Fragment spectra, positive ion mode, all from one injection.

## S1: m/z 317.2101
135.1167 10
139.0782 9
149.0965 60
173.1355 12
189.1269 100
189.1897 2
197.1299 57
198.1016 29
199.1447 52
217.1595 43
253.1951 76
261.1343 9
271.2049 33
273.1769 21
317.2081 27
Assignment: Ion formula C20H29O3+; adduct and structure open. Confidence 0.98. RT = 8.0 min.
Annotated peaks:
- 317.2081 C20H29O3+ precursor
- 271.2049 C19H27O+ (CH2O2 lost)
- 253.1951 C19H25+ (CH2O2 + H2O lost)
- 217.1595 C15H21O+
- 189.1269 C13H17O+
- 149.0965 C10H13O+
- 135.1167 C10H15+
Structure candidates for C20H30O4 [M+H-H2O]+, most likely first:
- 30% CC(C)C1(O)C=C2C(=O)CC3C(C)(C(=O)O)CCCC3(C)C2CC1
- 4% CC1(C(=O)O)CCCC2(C)C1CC(O)C13CC(CCC21)C1(C)OC13
- 66% none of these

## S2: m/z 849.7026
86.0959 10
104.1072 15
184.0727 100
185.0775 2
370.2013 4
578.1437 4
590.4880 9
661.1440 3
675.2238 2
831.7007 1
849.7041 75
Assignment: Ion formula C47H98N2O8P+; adduct and structure open. Class: Glycerophospholipids. Confidence 0.98. RT = 8.0 min.
Annotated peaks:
- 849.7041 C47H98N2O8P+ precursor
- 590.4880 C33H69NO5P+
- 184.0727 C5H15NO4P+
- 104.1072 C5H14NO+
- 86.0959 C5H12N+

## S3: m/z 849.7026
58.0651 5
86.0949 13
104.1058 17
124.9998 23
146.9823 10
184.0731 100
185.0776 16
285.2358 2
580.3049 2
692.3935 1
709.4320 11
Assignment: Ion formula C47H98N2O8P+; adduct and structure open. Class: Glycerophospholipids. Confidence 0.98. RT = 8.0 min.
Annotated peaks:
- 184.0731 C5H15NO4P+
- 124.9998 C2H6O4P+
- 104.1058 C5H14NO+
- 58.0651 C3H8N+

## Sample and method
Source: Tolypocladium inflatum
MS platform: 6545 Q-TOF LC/MS
Preparation in this study: Fungal extracts were prefractionated and further separated by HPLC; fractions analysed on an Agilent 6545 Q-TOF LC/MS.
Dataset: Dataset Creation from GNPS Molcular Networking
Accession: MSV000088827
